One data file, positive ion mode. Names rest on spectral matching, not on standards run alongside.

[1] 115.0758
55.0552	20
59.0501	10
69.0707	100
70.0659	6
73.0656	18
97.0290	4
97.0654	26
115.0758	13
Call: Ion C6H11O2+, likely [M+H]+ of C6H10O2; structure open. Class: Lactones. Retention 101 s.
Annotated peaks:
55.0552 C4H7+ loss of C2H4O2
59.0501 C3H7O+ loss of C3H4O
69.0707 C5H9+ loss of CH2O2
73.0656 C4H9O+ loss of C2H2O
97.0654 C6H9O+ loss of H2O
115.0758 precursor

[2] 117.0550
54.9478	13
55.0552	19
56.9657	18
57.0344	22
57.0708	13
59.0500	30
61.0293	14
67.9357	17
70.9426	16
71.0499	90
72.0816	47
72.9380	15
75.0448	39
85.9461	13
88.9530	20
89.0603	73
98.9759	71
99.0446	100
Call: Ion C5H9O3+, likely [M+H]+ of C5H8O3; structure open. Retention 102 s.
Annotated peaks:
55.0552 C4H7+ loss of CH2O3
57.0344 C3H5O+ loss of C2H4O2
59.0500 C3H7O+ loss of C2H2O2
61.0293 C2H5O2+ loss of C3H4O
71.0499 C4H7O+ loss of CH2O2
75.0448 C3H7O2+ loss of C2H2O
89.0603 C4H9O2+ loss of CO
99.0446 C5H7O2+ loss of H2O
Candidates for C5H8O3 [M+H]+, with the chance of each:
Levulinic acid, CC(=O)CCC(=O)O 0.13
5-hydroxypentane-2,3-dione, CC(=O)C(=O)CCO 0.03
not listed 0.84

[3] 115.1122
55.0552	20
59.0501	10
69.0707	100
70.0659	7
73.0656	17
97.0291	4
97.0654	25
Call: Ion C7H15O+, likely [M+H]+ of C7H14O; structure open. Retention 106 s.
Annotated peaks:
55.0552 C4H7+ loss of C3H8O
59.0501 C3H7O+ loss of C4H8
69.0707 C5H9+ loss of C2H6O
73.0656 C4H9O+ loss of C3H6

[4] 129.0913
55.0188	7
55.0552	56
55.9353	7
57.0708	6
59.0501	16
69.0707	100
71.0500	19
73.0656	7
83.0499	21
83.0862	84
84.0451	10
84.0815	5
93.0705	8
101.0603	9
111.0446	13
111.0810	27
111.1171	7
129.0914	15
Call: Ion C7H13O2+, likely [M+H]+ of C7H12O2; structure open. Retention 110 s.
Annotated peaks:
55.0188 C3H3O+ loss of C4H10O
55.0552 C4H7+ loss of C3H6O2
57.0708 C4H9+ loss of C3H4O2
59.0501 C3H7O+ loss of C4H6O
69.0707 C5H9+ loss of C2H4O2
71.0500 C4H7O+ loss of C3H6O
73.0656 C4H9O+ loss of C3H4O
83.0499 C5H7O+ loss of C2H6O
83.0862 C6H11+ loss of CH2O2
93.0705 C7H9+ loss of 2 H2O
101.0603 C5H9O2+ loss of C2H4
111.0810 C7H11O+ loss of H2O
129.0914 precursor

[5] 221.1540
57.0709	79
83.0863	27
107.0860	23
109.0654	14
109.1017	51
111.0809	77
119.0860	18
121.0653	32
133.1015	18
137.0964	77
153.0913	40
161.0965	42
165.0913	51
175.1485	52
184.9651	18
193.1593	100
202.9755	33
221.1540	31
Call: Composition C14H21O2+; not identified further. Retention 110 s.
Annotated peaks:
57.0709 C4H9+ loss of C10H12O2
83.0863 C6H11+ loss of C8H10O2
107.0860 C8H11+ loss of C6H10O2
109.0654 C7H9O+ loss of C7H12O
109.1017 C8H13+ loss of C6H8O2
111.0809 C7H11O+ loss of C7H10O
119.0860 C9H11+ loss of C5H10O2
121.0653 C8H9O+ loss of C6H12O
133.1015 C10H13+ loss of C4H8O2
137.0964 C9H13O+ loss of C5H8O
153.0913 C9H13O2+ loss of C5H8
161.0965 C11H13O+ loss of C3H8O
165.0913 C10H13O2+ loss of C4H8
175.1485 C13H19+ loss of CH2O2
193.1593 C13H21O+ loss of CO
221.1540 precursor

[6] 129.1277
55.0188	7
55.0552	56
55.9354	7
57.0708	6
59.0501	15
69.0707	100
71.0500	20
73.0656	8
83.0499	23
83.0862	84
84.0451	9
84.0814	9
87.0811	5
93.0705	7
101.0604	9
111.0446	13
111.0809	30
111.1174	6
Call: Ion C8H17O+, likely [M+H]+ of C8H16O; structure open. Retention 115 s.
Annotated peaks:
55.0552 C4H7+ loss of C4H10O
57.0708 C4H9+ loss of C4H8O
59.0501 C3H7O+ loss of C5H10
69.0707 C5H9+ loss of C3H8O
71.0500 C4H7O+ loss of C4H10
73.0656 C4H9O+ loss of C4H8
83.0862 C6H11+ loss of C2H6O
87.0811 C5H11O+ loss of C3H6
111.1174 C8H15+ loss of H2O
Candidates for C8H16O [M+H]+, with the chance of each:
1-Octen-3-ol, C=CC(O)CCCCC 0.11
3,4-dimethylhexanal, CCC(C)C(C)CC=O 0.03
not listed 0.86

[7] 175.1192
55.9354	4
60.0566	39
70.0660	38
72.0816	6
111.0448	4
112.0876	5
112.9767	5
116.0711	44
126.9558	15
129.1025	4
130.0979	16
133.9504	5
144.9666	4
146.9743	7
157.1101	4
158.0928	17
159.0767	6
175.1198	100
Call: C6H14N4O2, [M+H]+: Arginine or an isomer (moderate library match). N=C(N)NCCCC(N)C(=O)O. Retention 123 s.
Annotated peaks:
70.0660 C4H8N+ loss of C2H7N3O2
72.0816 C4H10N+ loss of C2H5N3O2
112.0876 C5H10N3+ loss of CH5NO2
116.0711 C5H10NO2+ loss of CH5N3
130.0979 C5H12N3O+ loss of CH3NO
157.1101 C6H13N4O+ loss of H2O
158.0928 C6H12N3O2+ loss of NH3
175.1198 precursor

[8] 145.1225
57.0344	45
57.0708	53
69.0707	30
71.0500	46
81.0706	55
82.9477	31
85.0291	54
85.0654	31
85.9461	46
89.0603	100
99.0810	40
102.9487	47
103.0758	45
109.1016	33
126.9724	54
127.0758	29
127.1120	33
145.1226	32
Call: Ion C8H17O2+, likely [M+H]+ of C8H16O2; structure open. Retention 124 s.
Annotated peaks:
57.0344 C3H5O+ loss of C5H12O
57.0708 C4H9+ loss of C4H8O2
69.0707 C5H9+ loss of C3H8O2
71.0500 C4H7O+ loss of C4H10O
81.0706 C6H9+ loss of C2H8O2
85.0654 C5H9O+ loss of C3H8O
99.0810 C6H11O+ loss of C2H6O
103.0758 C5H11O2+ loss of C3H6
109.1016 C8H13+ loss of 2 H2O
127.1120 C8H15O+ loss of H2O
145.1226 precursor
Candidates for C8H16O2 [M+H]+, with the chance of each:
octanoate, CCCCCCCC(=O)O 0.25
5-Methylheptanoic acid, CCC(C)CCCC(=O)O 0.05
not listed 0.70

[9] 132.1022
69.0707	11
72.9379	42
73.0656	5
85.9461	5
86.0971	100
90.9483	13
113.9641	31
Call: Ion C6H14NO2+, likely [M+H]+ of C6H13NO2; structure open. Class: Carboxylic acids and derivatives. Retention 137 s.
Annotated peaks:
69.0707 C5H9+ loss of CH5NO2
73.0656 C4H9O+ loss of C2H5NO
86.0971 C5H12N+ loss of CH2O2
Candidates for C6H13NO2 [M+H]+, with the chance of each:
Leucine, CC(C)CC(N)C(=O)O 0.25
Isoleucine, CCC(C)C(N)C(=O)O 0.11
Norleucine, CCCCC(N)C(=O)O 0.03
not listed 0.61

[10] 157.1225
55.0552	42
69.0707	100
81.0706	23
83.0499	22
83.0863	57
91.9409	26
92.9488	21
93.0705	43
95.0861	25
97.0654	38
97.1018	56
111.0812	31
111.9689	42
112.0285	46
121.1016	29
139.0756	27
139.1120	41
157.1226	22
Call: Ion C9H17O2+, likely [M+H]+ of C9H16O2; structure open. Retention 142 s.
Annotated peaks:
55.0552 C4H7+ loss of C5H10O2
69.0707 C5H9+ loss of C4H8O2
81.0706 C6H9+ loss of C3H8O2
83.0499 C5H7O+ loss of C4H10O
83.0863 C6H11+ loss of C3H6O2
93.0705 C7H9+ loss of C2H8O2
95.0861 C7H11+ loss of C2H6O2
97.0654 C6H9O+ loss of C3H8O
97.1018 C7H13+ loss of C2H4O2
111.0812 C7H11O+ loss of C2H6O
121.1016 C9H13+ loss of 2 H2O
139.1120 C9H15O+ loss of H2O
157.1226 precursor
Candidates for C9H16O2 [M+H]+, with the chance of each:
Hept-trans-2-en-1-yl acetate, CCCCC=CCOC(C)=O 0.06
hex-2-en-1-yl propanoate, CCCC=CCOC(=O)CC 0.05
Delta-nonalactone, CCCCC1CCCC(=O)O1 0.05
Allyl hexanoate, C=CCOC(=O)CCCCC 0.03
not listed 0.81

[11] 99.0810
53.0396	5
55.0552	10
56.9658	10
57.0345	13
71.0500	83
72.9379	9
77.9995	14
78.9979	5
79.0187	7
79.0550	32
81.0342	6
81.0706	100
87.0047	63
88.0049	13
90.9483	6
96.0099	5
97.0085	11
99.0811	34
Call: Composition C6H11O+; not identified further. Retention 146 s.
Annotated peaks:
53.0396 C4H5+ loss of C2H6O
55.0552 C4H7+ loss of C2H4O
57.0345 C3H5O+ loss of C3H6
71.0500 C4H7O+ loss of C2H4
81.0706 C6H9+ loss of H2O
99.0811 precursor

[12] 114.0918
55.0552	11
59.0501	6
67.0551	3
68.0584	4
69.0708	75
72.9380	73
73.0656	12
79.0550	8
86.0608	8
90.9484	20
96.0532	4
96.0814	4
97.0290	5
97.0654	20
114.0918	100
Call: Composition C6H12NO+; not identified further. Retention 158 s.
Annotated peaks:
55.0552 C4H7+ loss of C2H5NO
59.0501 C3H7O+ loss of C3H5N
67.0551 C5H7+ loss of CH5NO
69.0708 C5H9+ loss of CH3NO
73.0656 C4H9O+ loss of C2H3N
79.0550 C6H7+ loss of H2O + NH3
86.0608 C4H8NO+ loss of C2H4
96.0814 C6H10N+ loss of H2O
97.0654 C6H9O+ loss of NH3
114.0918 precursor

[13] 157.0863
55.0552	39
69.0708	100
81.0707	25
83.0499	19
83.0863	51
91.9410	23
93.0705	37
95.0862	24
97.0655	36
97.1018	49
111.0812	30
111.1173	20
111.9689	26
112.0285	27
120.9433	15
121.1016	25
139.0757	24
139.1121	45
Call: Composition C8H13O3+; not identified further. Retention 169 s.
Annotated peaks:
55.0552 C4H7+ loss of C4H6O3
69.0708 C5H9+ loss of C3H4O3
81.0707 C6H9+ loss of C2H4O3
83.0499 C5H7O+ loss of C3H6O2
83.0863 C6H11+ loss of C2H2O3
93.0705 C7H9+ loss of CH2O2 + H2O
95.0862 C7H11+ loss of CH2O3
97.0655 C6H9O+ loss of C2H4O2
111.0812 C7H11O+ loss of CH2O2
139.0757 C8H11O2+ loss of H2O

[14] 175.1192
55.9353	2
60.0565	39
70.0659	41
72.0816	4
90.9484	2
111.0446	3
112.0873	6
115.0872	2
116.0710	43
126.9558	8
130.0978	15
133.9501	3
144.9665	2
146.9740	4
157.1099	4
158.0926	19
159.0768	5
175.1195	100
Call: Neutral formula C6H14N4O2 ([M+H]+); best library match Arginine, SMILES N=C(N)NCCCC(N)C(=O)O. Retention 170 s.
Annotated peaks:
70.0659 C4H8N+ loss of C2H7N3O2
72.0816 C4H10N+ loss of C2H5N3O2
112.0873 C5H10N3+ loss of CH5NO2
115.0872 C5H11N2O+ loss of CH4N2O
116.0710 C5H10NO2+ loss of CH5N3
130.0978 C5H12N3O+ loss of CH3NO
157.1099 C6H13N4O+ loss of H2O
158.0926 C6H12N3O2+ loss of NH3
175.1195 precursor

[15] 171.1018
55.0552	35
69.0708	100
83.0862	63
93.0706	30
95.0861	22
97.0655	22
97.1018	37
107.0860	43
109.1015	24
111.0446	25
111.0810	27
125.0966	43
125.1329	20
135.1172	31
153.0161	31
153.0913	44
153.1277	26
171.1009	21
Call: Composition C9H15O3+; not identified further. Retention 175 s.
Annotated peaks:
55.0552 C4H7+ loss of C5H8O3
69.0708 C5H9+ loss of C4H6O3
83.0862 C6H11+ loss of C3H4O3
93.0706 C7H9+ loss of C2H6O3
95.0861 C7H11+ loss of C2H4O3
97.0655 C6H9O+ loss of C3H6O2
97.1018 C7H13+ loss of C2H2O3
107.0860 C8H11+ loss of CH2O2 + H2O
109.1015 C8H13+ loss of CH2O3
111.0446 C6H7O2+ loss of C3H8O
111.0810 C7H11O+ loss of C2H4O2
125.0966 C8H13O+ loss of CH2O2
153.0913 C9H13O2+ loss of H2O
171.1009 precursor

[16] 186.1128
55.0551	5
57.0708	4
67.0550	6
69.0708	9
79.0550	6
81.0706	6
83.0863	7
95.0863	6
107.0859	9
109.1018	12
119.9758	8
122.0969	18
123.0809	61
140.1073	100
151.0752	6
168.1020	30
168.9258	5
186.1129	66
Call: Ion C9H16NO3+, likely [M+H]+ of C9H15NO3; structure open. Retention 192 s.
Annotated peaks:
55.0551 C4H7+ loss of C5H9NO3
57.0708 C4H9+ loss of C5H7NO3
67.0550 C5H7+ loss of C4H9NO3
69.0708 C5H9+ loss of C4H7NO3
79.0550 C6H7+ loss of C3H9NO3
81.0706 C6H9+ loss of C3H7NO3
83.0863 C6H11+ loss of C3H5NO3
95.0863 C7H11+ loss of C2H5NO3
107.0859 C8H11+ loss of CH5NO3
109.1018 C8H13+ loss of CH3NO3
122.0969 C8H12N+ loss of CH2O2 + H2O
123.0809 C8H11O+ loss of CH5NO2
140.1073 C8H14NO+ loss of CH2O2
151.0752 C9H11O2+ loss of H2O + NH3
168.1020 C9H14NO2+ loss of H2O
186.1129 precursor
Candidates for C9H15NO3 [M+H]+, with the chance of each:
2-amino-7-oxonon-8-enoic acid, C=CC(=O)CCCCC(N)C(=O)O 0.20
tetrahydrotyrosine, NC(CC1C=CC(O)CC1)C(=O)O 0.14
2-amino-3-(2-oxocyclohexyl)propanoic acid, NC(CC1CCCCC1=O)C(=O)O 0.09
not listed 0.57

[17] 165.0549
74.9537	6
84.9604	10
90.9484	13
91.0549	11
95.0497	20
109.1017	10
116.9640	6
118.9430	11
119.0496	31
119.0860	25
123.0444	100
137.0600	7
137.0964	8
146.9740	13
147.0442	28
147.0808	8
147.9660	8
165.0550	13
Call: Composition C9H9O3+; not identified further. Retention 202 s.
Annotated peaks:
91.0549 C7H7+ loss of C2H2O3
95.0497 C6H7O+ loss of C3H2O2
119.0496 C8H7O+ loss of CH2O2
123.0444 C7H7O2+ loss of C2H2O
137.0600 C8H9O2+ loss of CO
147.0442 C9H7O2+ loss of H2O
165.0550 precursor

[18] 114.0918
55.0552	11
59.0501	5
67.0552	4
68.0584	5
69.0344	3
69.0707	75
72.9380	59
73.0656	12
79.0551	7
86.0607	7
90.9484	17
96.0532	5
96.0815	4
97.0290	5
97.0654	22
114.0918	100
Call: Composition C6H12NO+; not identified further. Retention 210 s.
Annotated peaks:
55.0552 C4H7+ loss of C2H5NO
59.0501 C3H7O+ loss of C3H5N
67.0552 C5H7+ loss of CH5NO
69.0344 C4H5O+ loss of C2H7N
69.0707 C5H9+ loss of CH3NO
73.0656 C4H9O+ loss of C2H3N
79.0551 C6H7+ loss of H2O + NH3
86.0607 C4H8NO+ loss of C2H4
96.0815 C6H10N+ loss of H2O
97.0654 C6H9O+ loss of NH3
114.0918 precursor

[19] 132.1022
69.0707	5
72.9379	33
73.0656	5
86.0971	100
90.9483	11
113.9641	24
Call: Ion C6H14NO2+, likely [M+H]+ of C6H13NO2; structure open. Retention 216 s.
Annotated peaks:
69.0707 C5H9+ loss of CH5NO2
73.0656 C4H9O+ loss of C2H5NO
86.0971 C5H12N+ loss of CH2O2
Candidates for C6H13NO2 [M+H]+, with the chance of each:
Leucine, CC(C)CC(N)C(=O)O 0.25
Isoleucine, CCC(C)C(N)C(=O)O 0.11
Norleucine, CCCCC(N)C(=O)O 0.03
not listed 0.61

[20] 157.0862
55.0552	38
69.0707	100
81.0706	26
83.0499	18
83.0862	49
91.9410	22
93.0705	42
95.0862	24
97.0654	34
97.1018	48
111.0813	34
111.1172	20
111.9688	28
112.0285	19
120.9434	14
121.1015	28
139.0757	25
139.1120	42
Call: Composition C8H13O3+; not identified further. Retention 222 s.
Annotated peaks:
55.0552 C4H7+ loss of C4H6O3
69.0707 C5H9+ loss of C3H4O3
81.0706 C6H9+ loss of C2H4O3
83.0499 C5H7O+ loss of C3H6O2
83.0862 C6H11+ loss of C2H2O3
93.0705 C7H9+ loss of CH2O2 + H2O
95.0862 C7H11+ loss of CH2O3
97.0654 C6H9O+ loss of C2H4O2
111.0813 C7H11O+ loss of CH2O2
139.0757 C8H11O2+ loss of H2O

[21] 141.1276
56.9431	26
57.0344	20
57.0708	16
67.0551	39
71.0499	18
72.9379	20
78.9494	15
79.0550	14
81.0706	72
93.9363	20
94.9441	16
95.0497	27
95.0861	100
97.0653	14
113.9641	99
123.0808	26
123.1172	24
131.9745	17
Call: Ion C9H17O+, likely [M+H]+ of C9H16O; structure open. Retention 225 s.
Annotated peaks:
57.0344 C3H5O+ loss of C6H12
57.0708 C4H9+ loss of C5H8O
67.0551 C5H7+ loss of C4H10O
71.0499 C4H7O+ loss of C5H10
79.0550 C6H7+ loss of C3H10O
81.0706 C6H9+ loss of C3H8O
95.0861 C7H11+ loss of C2H6O
97.0653 C6H9O+ loss of C3H8
123.1172 C9H15+ loss of H2O

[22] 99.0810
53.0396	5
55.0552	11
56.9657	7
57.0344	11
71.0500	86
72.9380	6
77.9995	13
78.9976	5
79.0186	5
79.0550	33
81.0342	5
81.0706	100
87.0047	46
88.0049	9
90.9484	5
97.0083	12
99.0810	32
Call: Composition C6H11O+; not identified further. Retention 230 s.
Annotated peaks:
53.0396 C4H5+ loss of C2H6O
55.0552 C4H7+ loss of C2H4O
57.0344 C3H5O+ loss of C3H6
71.0500 C4H7O+ loss of C2H4
81.0706 C6H9+ loss of H2O
99.0810 precursor

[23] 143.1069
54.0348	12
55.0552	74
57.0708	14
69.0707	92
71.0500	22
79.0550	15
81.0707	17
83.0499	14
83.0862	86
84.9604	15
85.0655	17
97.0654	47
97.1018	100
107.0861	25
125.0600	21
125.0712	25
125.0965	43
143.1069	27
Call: Ion C8H15O2+, likely [M+H]+ of C8H14O2; structure open. Retention 235 s.
Annotated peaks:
55.0552 C4H7+ loss of C4H8O2
57.0708 C4H9+ loss of C4H6O2
69.0707 C5H9+ loss of C3H6O2
71.0500 C4H7O+ loss of C4H8O
79.0550 C6H7+ loss of C2H8O2
81.0707 C6H9+ loss of C2H6O2
83.0499 C5H7O+ loss of C3H8O
83.0862 C6H11+ loss of C2H4O2
85.0655 C5H9O+ loss of C3H6O
97.0654 C6H9O+ loss of C2H6O
97.1018 C7H13+ loss of CH2O2
107.0861 C8H11+ loss of 2 H2O
125.0965 C8H13O+ loss of H2O
143.1069 precursor

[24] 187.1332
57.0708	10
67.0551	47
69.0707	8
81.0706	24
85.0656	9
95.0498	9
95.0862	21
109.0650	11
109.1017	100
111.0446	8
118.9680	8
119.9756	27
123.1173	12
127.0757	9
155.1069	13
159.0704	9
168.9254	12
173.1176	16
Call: Ion C10H19O3+, likely [M+H]+ of C10H18O3; structure open. Retention 248 s.
Annotated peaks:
57.0708 C4H9+ loss of C6H10O3
67.0551 C5H7+ loss of C5H12O3
69.0707 C5H9+ loss of C5H10O3
81.0706 C6H9+ loss of C4H10O3
85.0656 C5H9O+ loss of C5H10O2
95.0498 C6H7O+ loss of C4H12O2
95.0862 C7H11+ loss of C3H8O3
109.0650 C7H9O+ loss of C3H10O2
109.1017 C8H13+ loss of C2H6O3
123.1173 C9H15+ loss of CH2O2 + H2O
127.0757 C7H11O2+ loss of C3H8O
155.1069 C9H15O2+ loss of CH4O
173.1176 C9H17O3+ loss of CH2

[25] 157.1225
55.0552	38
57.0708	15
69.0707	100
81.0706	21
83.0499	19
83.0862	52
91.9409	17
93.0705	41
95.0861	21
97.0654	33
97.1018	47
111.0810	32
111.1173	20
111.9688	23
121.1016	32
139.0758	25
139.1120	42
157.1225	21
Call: Ion C9H17O2+, likely [M+H]+ of C9H16O2; structure open. Retention 254 s.
Annotated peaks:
55.0552 C4H7+ loss of C5H10O2
57.0708 C4H9+ loss of C5H8O2
69.0707 C5H9+ loss of C4H8O2
81.0706 C6H9+ loss of C3H8O2
83.0499 C5H7O+ loss of C4H10O
83.0862 C6H11+ loss of C3H6O2
93.0705 C7H9+ loss of C2H8O2
95.0861 C7H11+ loss of C2H6O2
97.0654 C6H9O+ loss of C3H8O
97.1018 C7H13+ loss of C2H4O2
111.0810 C7H11O+ loss of C2H6O
111.1173 C8H15+ loss of CH2O2
121.1016 C9H13+ loss of 2 H2O
139.1120 C9H15O+ loss of H2O
157.1225 precursor
Candidates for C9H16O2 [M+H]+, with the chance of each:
Hept-trans-2-en-1-yl acetate, CCCCC=CCOC(C)=O 0.06
hex-2-en-1-yl propanoate, CCCC=CCOC(=O)CC 0.05
Delta-nonalactone, CCCCC1CCCC(=O)O1 0.05
Allyl hexanoate, C=CCOC(=O)CCCCC 0.03
not listed 0.81

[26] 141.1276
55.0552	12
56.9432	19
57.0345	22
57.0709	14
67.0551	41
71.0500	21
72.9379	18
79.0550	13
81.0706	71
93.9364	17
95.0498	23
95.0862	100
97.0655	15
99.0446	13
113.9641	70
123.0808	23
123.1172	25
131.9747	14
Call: Ion C9H17O+, likely [M+H]+ of C9H16O; structure open. Retention 259 s.
Annotated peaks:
55.0552 C4H7+ loss of C5H10O
57.0345 C3H5O+ loss of C6H12
57.0709 C4H9+ loss of C5H8O
67.0551 C5H7+ loss of C4H10O
71.0500 C4H7O+ loss of C5H10
79.0550 C6H7+ loss of C3H10O
81.0706 C6H9+ loss of C3H8O
95.0862 C7H11+ loss of C2H6O
97.0655 C6H9O+ loss of C3H8
123.1172 C9H15+ loss of H2O

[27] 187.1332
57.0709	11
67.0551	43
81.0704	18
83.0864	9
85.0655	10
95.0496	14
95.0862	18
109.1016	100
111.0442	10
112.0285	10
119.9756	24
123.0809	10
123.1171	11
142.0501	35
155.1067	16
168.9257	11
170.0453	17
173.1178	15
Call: Ion C10H19O3+, likely [M+H]+ of C10H18O3; structure open. Retention 273 s.
Annotated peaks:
57.0709 C4H9+ loss of C6H10O3
67.0551 C5H7+ loss of C5H12O3
81.0704 C6H9+ loss of C4H10O3
83.0864 C6H11+ loss of C4H8O3
85.0655 C5H9O+ loss of C5H10O2
95.0496 C6H7O+ loss of C4H12O2
95.0862 C7H11+ loss of C3H8O3
109.1016 C8H13+ loss of C2H6O3
123.0809 C8H11O+ loss of C2H8O2
123.1171 C9H15+ loss of CH2O2 + H2O
155.1067 C9H15O2+ loss of CH4O
173.1178 C9H17O3+ loss of CH2

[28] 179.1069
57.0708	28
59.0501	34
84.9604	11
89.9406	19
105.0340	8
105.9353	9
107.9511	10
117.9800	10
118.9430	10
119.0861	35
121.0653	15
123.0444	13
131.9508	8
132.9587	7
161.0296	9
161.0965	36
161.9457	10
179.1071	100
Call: Ion C11H15O2+, likely [M+H]+ of C11H14O2; structure open. Retention 277 s.
Annotated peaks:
57.0708 C4H9+ loss of C7H6O2
59.0501 C3H7O+ loss of C8H8O
105.0340 C7H5O+ loss of C4H10O
119.0861 C9H11+ loss of C2H4O2
121.0653 C8H9O+ loss of C3H6O
123.0444 C7H7O2+ loss of C4H8
161.0965 C11H13O+ loss of H2O
179.1071 precursor
Candidates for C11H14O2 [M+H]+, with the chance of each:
4-tert-Butylbenzoic acid, CC(C)(C)c1ccc(C(=O)O)cc1 0.10
1-[4-(2-hydroxypropan-2-yl)phenyl]ethanone, CC(=O)c1ccc(C(C)(C)O)cc1 0.03
2-tert-butylbenzoic acid, CC(C)(C)c1ccccc1C(=O)O 0.03
not listed 0.84

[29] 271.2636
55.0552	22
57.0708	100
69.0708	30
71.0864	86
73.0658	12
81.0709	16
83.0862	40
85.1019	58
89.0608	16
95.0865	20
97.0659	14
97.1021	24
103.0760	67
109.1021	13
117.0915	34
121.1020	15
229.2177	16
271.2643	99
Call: Ion C17H35O2+, likely [M+H]+ of C17H34O2; structure open. Class: Fatty Acyls. Retention 323 s.
Annotated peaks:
55.0552 C4H7+
57.0708 C4H9+
69.0708 C5H9+
71.0864 C5H11+
73.0658 C4H9O+ loss of C13H26O
81.0709 C6H9+ loss of C11H26O2
83.0862 C6H11+ loss of C11H24O2
85.1019 C6H13+ loss of C11H22O2
95.0865 C7H11+ loss of C10H24O2
97.0659 C6H9O+ loss of C11H26O
97.1021 C7H13+ loss of C10H22O2
103.0760 C5H11O2+ loss of C12H24
109.1021 C8H13+ loss of C9H22O2
117.0915 C6H13O2+ loss of C11H22
121.1020 C9H13+ loss of C8H22O2
229.2177 C14H29O2+ loss of C3H6
271.2643 precursor
Candidates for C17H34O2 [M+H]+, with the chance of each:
Methyl hexadecanoate, CCCCCCCCCCCCCCCC(=O)OC 0.38
not listed 0.62

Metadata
Sample origin: Mus musculus
Acquired on: Q-Exactive
Study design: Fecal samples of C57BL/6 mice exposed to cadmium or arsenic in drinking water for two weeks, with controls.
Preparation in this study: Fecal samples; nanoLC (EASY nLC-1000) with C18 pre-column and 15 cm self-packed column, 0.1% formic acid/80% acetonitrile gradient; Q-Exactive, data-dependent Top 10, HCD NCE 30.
Material: feces
Time: 2 weeks exposure
Method: nanoLC Q-Exactive positive DDA
Medium: drinking water
Strain: C57BL/6
Data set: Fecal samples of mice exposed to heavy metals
Keywords: C57BL/6, heavy metal exposure, gut microbiome, gut metabolites
